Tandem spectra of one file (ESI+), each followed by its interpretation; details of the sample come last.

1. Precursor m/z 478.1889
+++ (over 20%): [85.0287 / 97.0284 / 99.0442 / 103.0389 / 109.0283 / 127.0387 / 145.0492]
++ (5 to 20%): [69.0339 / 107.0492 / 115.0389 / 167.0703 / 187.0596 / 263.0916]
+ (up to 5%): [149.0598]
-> C20H32NO12+; most likely C20H28O12 as [M+NH4]+. No structure assigned. Estimated probability 0.95. Retention time: 7.5 min.
Peaks: 187.0596 C8H11O5+ | 167.0703 C9H11O3+ | 149.0598 C9H9O2+ | 145.0492 C6H9O4+ | 127.0387 C6H7O3+ | 115.0389 C5H7O3+ | 109.0283 C6H5O2+ | 107.0492 C7H7O+ | 103.0389 C4H7O3+ | 99.0442 C5H7O2+ | 97.0284 C5H5O2+ | 85.0287 C4H5O2+ | 69.0339 C4H5O+

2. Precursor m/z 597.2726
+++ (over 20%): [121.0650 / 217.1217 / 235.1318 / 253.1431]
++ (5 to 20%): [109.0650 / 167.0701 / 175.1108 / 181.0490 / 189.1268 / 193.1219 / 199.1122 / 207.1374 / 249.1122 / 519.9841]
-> The ion is C26H45O15+. Another ion of the same compound would help confirm this. Estimated probability 0.95. Retention time: 7.5 min.
Peaks: 253.1431 C14H21O4+ | 249.1122 C14H17O4+ | 235.1318 C14H19O3+ | 217.1217 C14H17O2+ | 207.1374 C13H19O2+ | 199.1122 C14H15O+ | 193.1219 C12H17O2+ | 189.1268 C13H17O+ | 181.0490 C9H9O4+ | 175.1108 C12H15O+ | 167.0701 C9H11O3+ | 121.0650 C8H9O+ | 109.0650 C7H9O+

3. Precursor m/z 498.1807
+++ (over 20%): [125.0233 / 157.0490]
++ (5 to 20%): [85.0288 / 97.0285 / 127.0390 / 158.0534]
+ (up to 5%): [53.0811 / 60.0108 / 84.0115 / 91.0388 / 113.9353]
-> C19H32NO14+; most likely C19H28O14 as [M+NH4]+. No structure assigned. Estimated probability 0.98. Retention time: 2.1 min.
Peaks: 157.0490 C7H9O4+ | 127.0390 C6H7O3+ | 125.0233 C6H5O3+ | 97.0285 C5H5O2+ | 85.0288 C4H5O2+
Structure candidates for C19H28O14 [M+NH4]+, most likely first: COc1cc(OC2OC(COC3OC(CO)C(O)C(O)C3O)C(O)C(O)C2O)cc(O)c1O (in silico): 0.09 | COc1c(O)cc(OC2OC(COC3OC(CO)C(O)C(O)C3O)C(O)C(O)C2O)cc1O (in silico): 0.04 | other: 0.87

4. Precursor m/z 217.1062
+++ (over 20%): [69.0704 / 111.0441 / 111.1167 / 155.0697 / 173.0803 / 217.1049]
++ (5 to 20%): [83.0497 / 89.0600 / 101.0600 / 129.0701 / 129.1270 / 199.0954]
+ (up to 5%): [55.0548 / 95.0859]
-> C9H14N4NaO+ fits the precursor and fragments; [M+Na]+ of C9H14N4O. Structure not assigned. Retention time: 7.6 min.
Peaks: 217.1049 C9H14N4NaO+ (precursor) | 199.0954 C9H12N4Na+ loss of H2O | 173.0803 C7H10N4Na+ loss of C2H4O | 95.0859 C7H11+ loss of C2H3N4NaO | 83.0497 C5H7O+ loss of C4H7N4Na | 69.0704 C5H9+ loss of C4H5N4NaO | 55.0548 C4H7+ loss of C5H7N4NaO

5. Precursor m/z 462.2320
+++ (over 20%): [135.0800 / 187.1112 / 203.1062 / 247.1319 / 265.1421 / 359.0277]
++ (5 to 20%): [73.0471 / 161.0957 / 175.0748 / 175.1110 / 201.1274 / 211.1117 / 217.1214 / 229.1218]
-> C21H36NO10+; most likely C21H32O10 as [M+NH4]+. No structure assigned. Estimated probability 0.92. Retention time: 4.4 min.
Peaks: 265.1421 C15H21O4+ loss of C6H15NO6 | 247.1319 C15H19O3+ | 229.1218 C15H17O2+ | 217.1214 C14H17O2+ | 211.1117 C15H15O+ | 203.1062 C13H15O2+ | 201.1274 C14H17O+ | 187.1112 C13H15O+ | 175.1110 C12H15O+ | 175.0748 C11H11O2+ | 161.0957 C11H13O+ | 135.0800 C9H11O+
Structure candidates for C21H32O10 [M+NH4]+, most likely first: dihydrophaseic acid 4-O-glucoside, CC(C=CC1(O)C2(C)COC1(C)CC(OC1OC(CO)C(O)C(O)C1O)C2)=CC(=O)O: 0.42 | CC1C2(OC3OC(CO)C(O)C(O)C3O)CC34CC(=O)OC3(CC(O)C4C)C1(C)CO2: 0.11 | other: 0.47

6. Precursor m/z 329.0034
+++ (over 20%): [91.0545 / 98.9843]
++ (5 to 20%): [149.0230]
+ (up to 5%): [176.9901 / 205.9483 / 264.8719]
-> Unassigned. Retention time: 7.2 min.

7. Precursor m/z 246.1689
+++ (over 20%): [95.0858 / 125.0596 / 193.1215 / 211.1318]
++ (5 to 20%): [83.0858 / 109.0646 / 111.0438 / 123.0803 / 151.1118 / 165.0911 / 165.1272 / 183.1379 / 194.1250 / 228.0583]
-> C12H24NO4+; most likely C12H20O4 as [M+NH4]+. No structure assigned. Estimated probability 0.95. Retention time: 7.6 min.
Peaks: 211.1318 C12H19O3+ loss of H2O + NH3 | 193.1215 C12H17O2+ loss of 2 H2O + NH3 | 183.1379 C11H19O2+ loss of CH5NO2 | 165.1272 C11H17O+ loss of CH7NO3 | 165.0911 C10H13O2+ loss of C2H11NO2 | 151.1118 C10H15O+ loss of C2H9NO3 | 125.0596 C7H9O2+ loss of C5H15NO2 | 123.0803 C8H11O+ loss of C4H13NO3 | 111.0438 C6H7O2+ loss of C6H17NO2 | 109.0646 C7H9O+ loss of C5H15NO3 | 95.0858 C7H11+ loss of C5H13NO4 | 83.0858 C6H11+ loss of C6H13NO4

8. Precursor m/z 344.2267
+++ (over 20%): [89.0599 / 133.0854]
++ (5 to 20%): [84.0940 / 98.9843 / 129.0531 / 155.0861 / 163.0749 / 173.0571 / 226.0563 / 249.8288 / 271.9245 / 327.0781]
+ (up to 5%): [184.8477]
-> [M+NH4]+ of C14H30O8: heptaethylene glycol, OCCOCCOCCOCCOCCOCCOCCO. Estimated probability 0.90. Retention time: 3.7 min.
Peaks: 163.0749 C10H11O2+ loss of C4H23NO6 | 155.0861 C12H11+ loss of C2H23NO8 | 133.0854 C6H13O3+ (*CCOCCOCCO) | 89.0599 C4H9O2+ (*CCOCCO)
Structure candidates for C14H30O8 [M+NH4]+, most likely first: heptaethylene glycol, OCCOCCOCCOCCOCCOCCOCCO: 0.90 | other: 0.10

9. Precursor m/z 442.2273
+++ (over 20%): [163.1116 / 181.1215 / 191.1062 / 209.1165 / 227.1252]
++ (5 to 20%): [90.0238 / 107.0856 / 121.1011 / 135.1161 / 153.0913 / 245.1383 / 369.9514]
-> C18H36NO11+; most likely C18H32O11 as [M+NH4]+. No structure assigned. Estimated probability 0.94. Retention time: 7.3 min.
Peaks: 245.1383 C12H21O5+ loss of C6H15NO6 | 209.1165 C12H17O3+ | 191.1062 C12H15O2+ | 181.1215 C11H17O2+ | 163.1116 C11H15O+ | 153.0913 C9H13O2+ | 135.1161 C10H15+ | 121.1011 C9H13+ | 107.0856 C8H11+

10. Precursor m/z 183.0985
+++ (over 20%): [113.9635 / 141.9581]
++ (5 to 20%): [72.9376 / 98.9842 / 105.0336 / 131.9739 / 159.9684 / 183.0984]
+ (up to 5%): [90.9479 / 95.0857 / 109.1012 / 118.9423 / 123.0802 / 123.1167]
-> Not annotated. Retention time: 2.8 min.

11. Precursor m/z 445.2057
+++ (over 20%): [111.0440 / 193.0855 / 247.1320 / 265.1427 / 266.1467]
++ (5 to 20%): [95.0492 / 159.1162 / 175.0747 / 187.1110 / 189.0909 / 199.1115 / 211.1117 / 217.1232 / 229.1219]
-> C21H32O10, [M+H]+: CC(C=CC1(O)C2(C)COC1(C)CC(OC1OC(CO)C(O)C(O)C1O)C2)=CC(=O)O or an isomer (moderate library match). Retention time: 7.3 min.
Peaks: 265.1427 C15H21O4+ loss of C6H12O6 | 247.1320 C15H19O3+ loss of C6H14O7 | 229.1219 C15H17O2+ | 217.1232 C14H17O2+ | 211.1117 C15H15O+ | 199.1115 C14H15O+ | 193.0855 C11H13O3+ | 189.0909 C12H13O2+ | 187.1110 C13H15O+ | 175.0747 C11H11O2+ | 159.1162 C12H15+ | 111.0440 C6H7O2+ | 95.0492 C6H7O+

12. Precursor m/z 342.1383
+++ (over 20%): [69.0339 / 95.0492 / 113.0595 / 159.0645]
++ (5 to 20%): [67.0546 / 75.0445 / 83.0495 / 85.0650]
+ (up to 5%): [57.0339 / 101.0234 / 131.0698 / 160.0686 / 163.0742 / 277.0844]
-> C12H24NO10+; most likely C12H20O10 as [M+NH4]+. No structure assigned. Estimated probability 0.93. Retention time: 2.0 min.
Peaks: 163.0742 C10H11O2+ loss of C2H13NO8 | 159.0645 C7H11O4+ loss of C5H13NO6 | 131.0698 C6H11O3+ | 113.0595 C6H9O2+ | 95.0492 C6H7O+ | 85.0650 C5H9O+ | 83.0495 C5H7O+ | 75.0445 C3H7O2+ | 69.0339 C4H5O+ | 67.0546 C5H7+

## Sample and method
The study covers: Bacteria, Fungi
Instrument: Q Exactive Plus
Sample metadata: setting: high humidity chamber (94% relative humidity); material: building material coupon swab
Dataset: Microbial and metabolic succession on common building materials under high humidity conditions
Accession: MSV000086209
